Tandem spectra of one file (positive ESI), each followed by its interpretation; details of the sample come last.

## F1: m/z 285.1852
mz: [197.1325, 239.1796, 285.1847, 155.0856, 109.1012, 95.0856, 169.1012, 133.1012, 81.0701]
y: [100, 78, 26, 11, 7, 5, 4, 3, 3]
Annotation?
The ion is C19H25O2+. (p = 1.00). It comes off at 9.9 min.
Fragment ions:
95.0856 C7H11+
109.1012 C8H13+
155.0856 C12H11+
169.1012 C13H13+
197.1325 C15H17+ (loss of C4H8O2)
239.1796 C18H23+ (loss of CH2O2)
285.1847 precursor

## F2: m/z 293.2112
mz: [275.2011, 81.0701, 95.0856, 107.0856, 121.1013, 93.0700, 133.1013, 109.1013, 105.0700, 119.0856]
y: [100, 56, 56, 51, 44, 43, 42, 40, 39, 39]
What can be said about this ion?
No confident match or formula. It comes off at 9.2 min.

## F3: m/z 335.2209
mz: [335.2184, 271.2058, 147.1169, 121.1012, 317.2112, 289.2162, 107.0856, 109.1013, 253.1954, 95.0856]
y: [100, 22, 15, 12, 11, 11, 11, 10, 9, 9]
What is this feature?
Level 3: C20H30O4 | [M+H]+ | C=CC1(C)CC(O)C2(CCC3C(C)(C(=O)O)CCCC3(C)C2=O)C1 or isomer. It comes off at 9.7 min.
Fragment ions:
107.0856 C8H11+
109.1013 C8H13+
147.1169 C11H15+
253.1954 C19H25+ (loss of CH6O4)
271.2058 C19H27O+ (loss of CH2O2 + H2O)
289.2162 C19H29O2+ (loss of CH2O2)
317.2112 C20H29O3+ (loss of H2O)
335.2184 precursor

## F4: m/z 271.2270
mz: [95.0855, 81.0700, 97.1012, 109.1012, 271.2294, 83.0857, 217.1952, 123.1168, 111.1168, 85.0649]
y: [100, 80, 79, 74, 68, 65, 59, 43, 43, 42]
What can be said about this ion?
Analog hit: 12-Hydroxy lauric acid | O=C(O)CCCCCCCCCCCO | [M+H]+ | delta +54.0470 | +C4H6. That gives C16H30O3 ([M+H]+). Treat the relationship as a lead only. It comes off at 10.3 min.
Fragment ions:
81.0700 C6H9+
83.0857 C6H11+
85.0649 C5H9O+
95.0855 C7H11+
97.1012 C7H13+
109.1012 C8H13+
111.1168 C8H15+
123.1168 C9H15+
217.1952 C16H25+ (loss of 3 H2O)
271.2294 precursor

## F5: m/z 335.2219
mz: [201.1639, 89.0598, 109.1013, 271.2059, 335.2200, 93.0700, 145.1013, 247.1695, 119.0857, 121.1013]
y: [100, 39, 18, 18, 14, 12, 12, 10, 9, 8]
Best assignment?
Ion C20H31O4+, likely [M+H]+ of C20H30O4; structure open. (p = 0.96). It comes off at 9.5 min.
Ranked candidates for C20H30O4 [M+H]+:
CC(C)C1(O)C=C2C(=O)CC3C(C)(C(=O)O)CCCC3(C)C2CC1 (0.08)
CC1(C(=O)O)CCCC2(C)C3CC4OC(C)(C)C4(O)C=C3CCC12 (0.04)
other (0.88)
Fragment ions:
93.0700 C7H9+
109.1013 C8H13+
119.0857 C9H11+
145.1013 C11H13+
201.1639 C15H21+
247.1695 C16H23O2+ (loss of C4H8O2)
271.2059 C19H27O+ (loss of CH2O2 + H2O)
335.2200 precursor

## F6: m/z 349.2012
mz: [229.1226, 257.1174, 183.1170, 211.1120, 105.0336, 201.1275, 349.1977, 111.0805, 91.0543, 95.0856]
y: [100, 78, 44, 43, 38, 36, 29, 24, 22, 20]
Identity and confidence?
Ion C20H29O5+, likely [M+H]+ of C20H28O5; structure open. (p = 0.94). It comes off at 9.8 min.
Fragment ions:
91.0543 C7H7+
95.0856 C7H11+
105.0336 C7H5O+
111.0805 C7H11O+
183.1170 C14H15+
201.1275 C14H17O+
229.1226 C15H17O2+
349.1977 precursor

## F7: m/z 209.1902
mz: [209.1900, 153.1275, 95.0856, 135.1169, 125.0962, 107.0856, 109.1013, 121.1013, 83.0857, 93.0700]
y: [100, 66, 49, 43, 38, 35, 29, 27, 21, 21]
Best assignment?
The ion is C14H25O+. (p = 1.00). It comes off at 9.5 min.
Fragment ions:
83.0857 C6H11+
93.0700 C7H9+
95.0856 C7H11+
107.0856 C8H11+
109.1013 C8H13+
125.0962 C8H13O+ (loss of C6H12)
135.1169 C10H15+ (loss of C4H10O)
153.1275 C10H17O+ (loss of C4H8)
209.1900 precursor

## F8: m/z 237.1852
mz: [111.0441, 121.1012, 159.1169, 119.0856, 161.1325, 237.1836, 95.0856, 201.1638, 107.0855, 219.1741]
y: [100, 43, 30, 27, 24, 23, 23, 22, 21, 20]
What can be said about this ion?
The ion is C15H25O2+. (p = 1.00). It comes off at 9.8 min.
Fragment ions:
95.0856 C7H11+
107.0855 C8H11+
111.0441 C6H7O2+
119.0856 C9H11+
159.1169 C12H15+ (loss of C3H10O2)
161.1325 C12H17+ (loss of C3H8O2)
201.1638 C15H21+ (loss of 2 H2O)
219.1741 C15H23O+ (loss of H2O)
237.1836 precursor

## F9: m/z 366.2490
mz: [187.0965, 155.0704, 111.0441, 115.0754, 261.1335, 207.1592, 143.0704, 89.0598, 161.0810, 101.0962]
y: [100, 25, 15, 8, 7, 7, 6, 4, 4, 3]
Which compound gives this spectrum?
Ion C17H36NO7+, likely [M+NH4]+ of C17H32O7; structure open. (p = 0.99). It comes off at 9.2 min.
Ranked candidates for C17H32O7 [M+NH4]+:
CCCCOCCOCCOCCOC(=O)CCCCC(=O)OC (in silico) (0.15)
other (0.85)
Fragment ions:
89.0598 C4H9O2+
111.0441 C6H7O2+
115.0754 C6H11O2+
143.0704 C7H11O3+
155.0704 C8H11O3+
187.0965 C9H15O4+
207.1592 C10H23O4+

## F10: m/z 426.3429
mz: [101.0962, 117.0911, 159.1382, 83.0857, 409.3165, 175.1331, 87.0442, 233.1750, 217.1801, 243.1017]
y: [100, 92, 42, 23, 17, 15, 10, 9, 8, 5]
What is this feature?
Ion C21H48NO7+, likely [M+NH4]+ of C21H44O7; structure open. Class: Organooxygen compounds. (p = 0.95). It comes off at 9.3 min.
Ranked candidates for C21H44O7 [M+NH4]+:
CC(O)COC(C)COC(C)COC(C)COC(C)COC(C)COC(C)C (in silico) (0.14)
CC(C)OC(C)COC(C)COC(C)COC(C)COC(C)COC(C)CO (0.06)
CCCOCC(C)OCC(C)OCC(C)OCC(C)OCC(C)OCC(C)O (in silico) (0.05)
CCCOC(C)COC(C)COC(C)COC(C)COC(C)COC(C)CO (in silico) (0.03)
other (0.72)
Fragment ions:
83.0857 C6H11+
87.0442 C4H7O2+
101.0962 C6H13O+
117.0911 C6H13O2+
159.1382 C9H19O2+
175.1331 C9H19O3+
217.1801 C12H25O3+
233.1750 C12H25O4+
409.3165 C21H45O7+ (loss of NH3)

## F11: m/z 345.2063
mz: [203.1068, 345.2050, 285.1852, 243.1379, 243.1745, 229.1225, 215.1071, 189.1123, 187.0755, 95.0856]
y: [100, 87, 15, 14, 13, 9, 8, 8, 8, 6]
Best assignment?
Ion C21H29O4+, likely [M+H]+ of C21H28O4; structure open. Class: Prenol lipids. (p = 0.95). It comes off at 9.8 min.
Fragment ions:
95.0856 C7H11+
187.0755 C12H11O2+
189.1123 C9H17O4+
203.1068 C13H15O2+
215.1071 C14H15O2+
229.1225 C15H17O2+
243.1379 C16H19O2+
243.1745 C17H23O+
285.1852 C19H25O2+ (loss of C2H4O2)
345.2050 precursor

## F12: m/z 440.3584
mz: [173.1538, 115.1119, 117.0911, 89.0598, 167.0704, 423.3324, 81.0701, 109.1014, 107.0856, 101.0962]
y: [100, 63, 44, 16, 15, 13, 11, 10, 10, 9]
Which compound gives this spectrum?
Ion C22H50NO7+, likely [M+NH4]+ of C22H46O7; structure open. (p = 0.98). It comes off at 10.0 min.
Ranked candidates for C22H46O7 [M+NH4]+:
CCCCOCC(C)OCC(C)OCC(C)OCC(C)OCC(C)OCC(C)O (0.24)
CCCCOC(C)COC(C)COC(C)COC(C)COC(C)COC(C)CO (0.07)
other (0.69)
Fragment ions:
81.0701 C6H9+
89.0598 C4H9O2+
101.0962 C6H13O+
107.0856 C8H11+
109.1014 C8H13+
115.1119 C7H15O+
117.0911 C6H13O2+
167.0704 C9H11O3+
173.1538 C10H21O2+
423.3324 C22H47O7+ (loss of NH3)

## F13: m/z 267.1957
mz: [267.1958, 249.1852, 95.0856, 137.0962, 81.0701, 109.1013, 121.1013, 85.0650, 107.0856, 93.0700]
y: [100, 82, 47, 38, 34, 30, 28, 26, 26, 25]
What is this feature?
Ion C16H27O3+, likely [M+H]+ of C16H26O3; structure open. (p = 0.80). It comes off at 9.3 min.
Ranked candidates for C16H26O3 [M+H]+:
9-(5-propylfuran-2-yl)nonanoic acid, CCCc1ccc(CCCCCCCCC(=O)O)o1 (0.24)
5-Butyl-2-furanoctanoic acid, CCCCc1ccc(CCCCCCCC(=O)O)o1 (0.13)
other (0.63)
Fragment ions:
81.0701 C6H9+
85.0650 C5H9O+
93.0700 C7H9+
95.0856 C7H11+
107.0856 C8H11+
109.1013 C8H13+
137.0962 C9H13O+
249.1852 C16H25O2+ (loss of H2O)
267.1958 precursor

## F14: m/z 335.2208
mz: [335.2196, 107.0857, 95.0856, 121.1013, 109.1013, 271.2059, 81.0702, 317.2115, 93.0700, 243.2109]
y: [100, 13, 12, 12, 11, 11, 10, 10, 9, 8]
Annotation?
Level 3: C20H30O4 | [M+H]+ | C=CC1(C)CC(O)C2(CCC3C(C)(C(=O)O)CCCC3(C)C2=O)C1 or isomer. It comes off at 9.9 min.
Fragment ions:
107.0857 C8H11+
109.1013 C8H13+
243.2109 C18H27+ (loss of C2H4O4)
271.2059 C19H27O+ (loss of CH2O2 + H2O)
317.2115 C20H29O3+ (loss of H2O)
335.2196 precursor

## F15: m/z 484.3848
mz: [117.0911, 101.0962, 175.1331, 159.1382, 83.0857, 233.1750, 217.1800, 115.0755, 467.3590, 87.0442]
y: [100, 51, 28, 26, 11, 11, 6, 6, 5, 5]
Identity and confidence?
Ion C24H54NO8+, likely [M+NH4]+ of C24H50O8; structure open. (p = 0.98). It comes off at 9.8 min.
Ranked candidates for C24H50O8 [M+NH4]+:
CCCOC(C)COC(C)COC(C)COC(C)COC(C)COC(C)COC(C)CO (0.20)
CC(O)COC(C)COC(C)COC(C)COC(C)COC(C)COC(C)COC(C)C (in silico) (0.14)
other (0.66)
Fragment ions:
83.0857 C6H11+
87.0442 C4H7O2+
101.0962 C6H13O+
115.0755 C6H11O2+
117.0911 C6H13O2+
159.1382 C9H19O2+
175.1331 C9H19O3+
217.1800 C12H25O3+
233.1750 C12H25O4+
467.3590 C24H51O8+ (loss of NH3)

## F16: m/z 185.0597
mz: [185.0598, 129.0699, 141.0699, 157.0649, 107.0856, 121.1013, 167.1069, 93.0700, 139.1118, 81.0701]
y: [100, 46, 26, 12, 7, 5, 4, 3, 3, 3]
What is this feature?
Ion C12H9O2+, likely [M+H]+ of C12H8O2; structure open. (p = 0.93). It comes off at 9.4 min.
Fragment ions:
129.0699 C10H9+ (loss of C2O2)
141.0699 C11H9+ (loss of CO2)
157.0649 C11H9O+ (loss of CO)
185.0598 precursor

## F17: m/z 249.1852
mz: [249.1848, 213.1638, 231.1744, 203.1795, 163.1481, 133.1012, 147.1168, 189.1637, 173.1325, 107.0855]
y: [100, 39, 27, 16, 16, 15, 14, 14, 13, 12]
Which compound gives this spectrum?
The ion is C16H25O2+. (p = 1.00). It comes off at 9.9 min.
Fragment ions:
107.0855 C8H11+
133.1012 C10H13+
147.1168 C11H15+
163.1481 C12H19+ (loss of C4H6O2)
173.1325 C13H17+ (loss of C3H8O2)
189.1637 C14H21+ (loss of C2H4O2)
203.1795 C15H23+ (loss of CH2O2)
213.1638 C16H21+ (loss of 2 H2O)
231.1744 C16H23O+ (loss of H2O)
249.1848 precursor

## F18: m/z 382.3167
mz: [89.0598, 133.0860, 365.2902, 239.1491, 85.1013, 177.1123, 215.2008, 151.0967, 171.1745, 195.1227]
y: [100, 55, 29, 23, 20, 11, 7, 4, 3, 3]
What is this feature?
Ion C19H44NO6+, likely [M+NH4]+ of C19H40O6; structure open. (p = 1.00). It comes off at 10.0 min.
Ranked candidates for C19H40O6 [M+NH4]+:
3,6,9,12,15-Pentaoxatetracosan-1-ol, CCCCCCCCCOCCOCCOCCOCCOCCO (0.30)
CC(C)CCCCCCOCCOCCOCCOCCOCCO (0.05)
CCCCCC(C)CCOCCOCCOCCOCCOCCO (0.03)
other (0.62)
Fragment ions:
85.1013 C6H13+
89.0598 C4H9O2+
133.0860 C6H13O3+
151.0967 C6H15O4+
177.1123 C8H17O4+
239.1491 C10H23O6+
365.2902 C19H41O6+ (loss of NH3)

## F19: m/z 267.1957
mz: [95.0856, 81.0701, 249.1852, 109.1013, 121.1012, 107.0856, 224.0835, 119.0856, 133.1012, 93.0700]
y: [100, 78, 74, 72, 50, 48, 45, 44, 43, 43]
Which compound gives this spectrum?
The ion is C16H27O3+. (p = 0.99). It comes off at 9.9 min.
Fragment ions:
81.0701 C6H9+
93.0700 C7H9+
95.0856 C7H11+
107.0856 C8H11+
109.1013 C8H13+
119.0856 C9H11+
133.1012 C10H13+
249.1852 C16H25O2+ (loss of H2O)

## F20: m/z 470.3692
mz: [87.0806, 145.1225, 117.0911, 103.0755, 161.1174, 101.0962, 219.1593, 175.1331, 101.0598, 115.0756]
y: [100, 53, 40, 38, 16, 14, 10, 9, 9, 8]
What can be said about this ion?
Ion C23H52NO8+, likely [M+NH4]+ of C23H48O8; structure open. Class: Organooxygen compounds. (p = 0.99). It comes off at 9.3 min.
Ranked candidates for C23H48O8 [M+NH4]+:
CCOCC(C)OCC(C)OCC(C)OCC(C)OCC(C)OCC(C)OCC(C)O (0.26)
CCOC(C)COC(C)COC(C)COC(C)COC(C)COC(C)COC(C)CO (0.07)
other (0.67)
Fragment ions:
87.0806 C5H11O+
101.0598 C5H9O2+
101.0962 C6H13O+
103.0755 C5H11O2+
115.0756 C6H11O2+
117.0911 C6H13O2+
145.1225 C8H17O2+
161.1174 C8H17O3+
175.1331 C9H19O3+
219.1593 C11H23O4+

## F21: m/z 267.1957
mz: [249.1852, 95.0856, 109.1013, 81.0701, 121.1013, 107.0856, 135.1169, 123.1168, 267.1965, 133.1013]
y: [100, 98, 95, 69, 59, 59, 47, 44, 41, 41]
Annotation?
The ion is C16H27O3+. (p = 0.99). It comes off at 9.6 min.
Fragment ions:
81.0701 C6H9+
95.0856 C7H11+
107.0856 C8H11+
109.1013 C8H13+
123.1168 C9H15+
133.1013 C10H13+
135.1169 C10H15+
249.1852 C16H25O2+ (loss of H2O)
267.1965 precursor

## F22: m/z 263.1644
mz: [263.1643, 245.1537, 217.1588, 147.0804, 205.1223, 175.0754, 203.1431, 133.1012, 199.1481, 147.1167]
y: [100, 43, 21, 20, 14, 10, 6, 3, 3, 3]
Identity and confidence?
Ion C16H23O3+, likely [M+H]+ of C16H22O3; structure open. (p = 0.94). It comes off at 10.1 min.
Fragment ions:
133.1012 C10H13+
147.0804 C10H11O+
147.1167 C11H15+
175.0754 C11H11O2+ (loss of C5H12O)
199.1481 C15H19+ (loss of CH2O2 + H2O)
203.1431 C14H19O+ (loss of C2H4O2)
205.1223 C13H17O2+ (loss of C3H6O)
217.1588 C15H21O+ (loss of CH2O2)
245.1537 C16H21O2+ (loss of H2O)
263.1643 precursor

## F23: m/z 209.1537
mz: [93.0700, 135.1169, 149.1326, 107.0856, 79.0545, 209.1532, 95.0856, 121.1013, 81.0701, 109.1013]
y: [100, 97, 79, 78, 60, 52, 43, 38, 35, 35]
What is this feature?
The ion is C13H21O2+. (p = 1.00). It comes off at 9.7 min.
Fragment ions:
79.0545 C6H7+
81.0701 C6H9+
93.0700 C7H9+
95.0856 C7H11+
107.0856 C8H11+
109.1013 C8H13+
135.1169 C10H15+ (loss of C3H6O2)
149.1326 C11H17+ (loss of C2H4O2)
209.1532 precursor

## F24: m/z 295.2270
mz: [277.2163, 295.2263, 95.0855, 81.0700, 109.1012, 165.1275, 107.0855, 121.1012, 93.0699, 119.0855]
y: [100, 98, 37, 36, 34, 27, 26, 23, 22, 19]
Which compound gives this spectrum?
The ion is C18H31O3+. (p = 1.00). It comes off at 10.1 min.
Fragment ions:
81.0700 C6H9+
93.0699 C7H9+
95.0855 C7H11+
107.0855 C8H11+
109.1012 C8H13+
119.0855 C9H11+
165.1275 C11H17O+
277.2163 C18H29O2+ (loss of H2O)
295.2263 precursor

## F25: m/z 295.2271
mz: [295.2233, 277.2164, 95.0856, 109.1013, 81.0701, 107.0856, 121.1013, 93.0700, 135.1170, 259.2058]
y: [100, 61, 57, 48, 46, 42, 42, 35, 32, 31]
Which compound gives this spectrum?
Tentative: FA 18:3;O (C18H30O3, [M+H]+). Only the carbons, unsaturation and extra oxygens of the chain are known. It comes off at 9.8 min.
Fragment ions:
81.0701 C6H9+
93.0700 C7H9+
95.0856 C7H11+
107.0856 C8H11+
109.1013 C8H13+
135.1170 C10H15+
259.2058 C18H27O+ (loss of 2 H2O)
277.2164 C18H29O2+ (loss of H2O)

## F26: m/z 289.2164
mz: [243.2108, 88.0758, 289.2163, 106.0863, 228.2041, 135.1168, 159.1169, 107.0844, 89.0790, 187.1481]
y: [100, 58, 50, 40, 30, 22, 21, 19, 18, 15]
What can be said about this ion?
The ion is C19H29O2+. (p = 1.00). It comes off at 9.4 min.
Fragment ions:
135.1168 C10H15+
159.1169 C12H15+
187.1481 C14H19+
243.2108 C18H27+ (loss of CH2O2)
289.2163 precursor

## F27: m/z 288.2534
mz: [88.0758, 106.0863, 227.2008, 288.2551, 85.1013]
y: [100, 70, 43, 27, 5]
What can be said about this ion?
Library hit: Lauryl diethanolamide; C16H33NO3; [M+H]+; CCCCCCCCCCCC(=O)N(CCO)CCO. Branching and double-bond position are not determined by this spectrum. It comes off at 9.4 min.
Fragment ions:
85.1013 C6H13+
88.0758 C4H10NO+
106.0863 C4H12NO2+
227.2008 C14H27O2+ (loss of C2H7NO)
288.2551 precursor

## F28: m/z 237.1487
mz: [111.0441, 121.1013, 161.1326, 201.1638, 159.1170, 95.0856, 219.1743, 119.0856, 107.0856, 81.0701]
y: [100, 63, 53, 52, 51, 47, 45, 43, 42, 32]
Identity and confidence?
The ion is C14H21O3+. (p = 1.00). It comes off at 9.8 min.
Fragment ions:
81.0701 C6H9+
95.0856 C7H11+
107.0856 C8H11+
111.0441 C6H7O2+
119.0856 C9H11+
159.1170 C12H15+ (loss of C2H6O3)
161.1326 C12H17+ (loss of C2H4O3)

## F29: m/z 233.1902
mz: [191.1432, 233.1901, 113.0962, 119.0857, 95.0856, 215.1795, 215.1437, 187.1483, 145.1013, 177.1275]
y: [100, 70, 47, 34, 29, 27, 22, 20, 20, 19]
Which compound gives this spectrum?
The ion is C16H25O+. (p = 1.00). It comes off at 9.8 min.
Fragment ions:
95.0856 C7H11+
113.0962 C7H13O+
119.0857 C9H11+
145.1013 C11H13+ (loss of C5H12O)
177.1275 C12H17O+ (loss of C4H8)
187.1483 C14H19+ (loss of C2H6O)
191.1432 C13H19O+ (loss of C3H6)
215.1795 C16H23+ (loss of H2O)
233.1901 precursor

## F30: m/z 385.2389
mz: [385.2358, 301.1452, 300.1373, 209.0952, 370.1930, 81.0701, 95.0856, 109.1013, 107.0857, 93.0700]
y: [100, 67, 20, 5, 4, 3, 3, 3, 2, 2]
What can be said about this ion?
Unknown. It comes off at 9.6 min.

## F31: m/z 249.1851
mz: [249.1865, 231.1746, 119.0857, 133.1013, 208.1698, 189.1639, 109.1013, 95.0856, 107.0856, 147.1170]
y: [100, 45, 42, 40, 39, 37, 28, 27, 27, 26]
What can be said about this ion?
The ion is C16H25O2+. (p = 1.00). It comes off at 9.5 min.
Fragment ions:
95.0856 C7H11+
107.0856 C8H11+
109.1013 C8H13+
119.0857 C9H11+
133.1013 C10H13+
147.1170 C11H15+
189.1639 C14H21+ (loss of C2H4O2)
231.1746 C16H23O+ (loss of H2O)
249.1865 precursor

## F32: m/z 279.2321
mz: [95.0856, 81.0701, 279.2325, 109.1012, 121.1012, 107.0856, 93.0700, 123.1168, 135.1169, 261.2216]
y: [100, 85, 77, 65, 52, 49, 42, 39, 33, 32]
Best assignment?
The ion is C18H31O2+. (p = 1.00). It comes off at 10.3 min.
Fragment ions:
81.0701 C6H9+
93.0700 C7H9+
95.0856 C7H11+
107.0856 C8H11+
109.1012 C8H13+
123.1168 C9H15+
135.1169 C10H15+
261.2216 C18H29O+ (loss of H2O)
279.2325 precursor

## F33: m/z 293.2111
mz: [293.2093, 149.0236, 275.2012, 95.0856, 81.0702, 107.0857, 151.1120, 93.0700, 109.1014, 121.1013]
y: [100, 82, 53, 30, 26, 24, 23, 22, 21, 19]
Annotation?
Unknown. It comes off at 9.6 min.

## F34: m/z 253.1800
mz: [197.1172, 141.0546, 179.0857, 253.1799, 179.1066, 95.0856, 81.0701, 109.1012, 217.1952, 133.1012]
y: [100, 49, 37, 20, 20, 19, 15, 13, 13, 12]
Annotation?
Ion C15H25O3+, likely [M+H]+ of C15H24O3; structure open. (p = 0.91). It comes off at 9.9 min.
Fragment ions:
81.0701 C6H9+
95.0856 C7H11+
109.1012 C8H13+
133.1012 C10H13+
141.0546 C7H9O3+
179.1066 C11H15O2+ (loss of C4H10O)
197.1172 C11H17O3+ (loss of C4H8)
253.1799 precursor

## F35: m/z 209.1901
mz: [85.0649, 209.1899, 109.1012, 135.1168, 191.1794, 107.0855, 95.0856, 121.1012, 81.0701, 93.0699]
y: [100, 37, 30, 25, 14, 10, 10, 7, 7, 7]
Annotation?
The ion is C14H25O+. (p = 1.00). It comes off at 9.7 min.
Fragment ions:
81.0701 C6H9+
85.0649 C5H9O+
93.0699 C7H9+
95.0856 C7H11+
107.0855 C8H11+
109.1012 C8H13+
135.1168 C10H15+ (loss of C4H10O)
191.1794 C14H23+ (loss of H2O)
209.1899 precursor

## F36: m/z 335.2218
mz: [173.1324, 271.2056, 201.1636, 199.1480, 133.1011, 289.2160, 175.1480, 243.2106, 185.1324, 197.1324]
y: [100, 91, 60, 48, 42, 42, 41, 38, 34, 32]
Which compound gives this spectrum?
Ion C20H31O4+, likely [M+H]+ of C20H30O4; structure open. (p = 0.96). It comes off at 9.4 min.
Fragment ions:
133.1011 C10H13+
173.1324 C13H17+
175.1480 C13H19+
185.1324 C14H17+
199.1480 C15H19+
201.1636 C15H21+
243.2106 C18H27+ (loss of C2H4O4)
271.2056 C19H27O+ (loss of CH2O2 + H2O)
289.2160 C19H29O2+ (loss of CH2O2)

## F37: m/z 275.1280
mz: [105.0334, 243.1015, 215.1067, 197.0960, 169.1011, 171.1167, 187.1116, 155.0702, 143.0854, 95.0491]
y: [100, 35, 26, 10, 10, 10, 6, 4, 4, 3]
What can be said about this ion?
The ion is C16H19O4+. (p = 0.99). It comes off at 9.5 min.
Fragment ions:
105.0334 C7H5O+
155.0702 C8H11O3+
169.1011 C13H13+
171.1167 C13H15+
187.1116 C13H15O+ (loss of C3H4O3)
197.0960 C14H13O+ (loss of C2H6O3)
215.1067 C14H15O2+ (loss of C2H4O2)
243.1015 C15H15O3+ (loss of CH4O)

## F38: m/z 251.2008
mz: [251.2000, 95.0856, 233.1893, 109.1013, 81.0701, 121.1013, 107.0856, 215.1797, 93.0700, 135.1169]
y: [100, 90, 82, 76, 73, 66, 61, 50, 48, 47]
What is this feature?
The ion is C16H27O2+. (p = 1.00). It comes off at 10.2 min.
Fragment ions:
81.0701 C6H9+
93.0700 C7H9+
95.0856 C7H11+
107.0856 C8H11+
109.1013 C8H13+
135.1169 C10H15+
215.1797 C16H23+ (loss of 2 H2O)
233.1893 C16H25O+ (loss of H2O)
251.2000 precursor

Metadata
Source given for the study: environmental samples
Instrument: Q Exactive
Run details: material: aerosol filter extract
Dataset: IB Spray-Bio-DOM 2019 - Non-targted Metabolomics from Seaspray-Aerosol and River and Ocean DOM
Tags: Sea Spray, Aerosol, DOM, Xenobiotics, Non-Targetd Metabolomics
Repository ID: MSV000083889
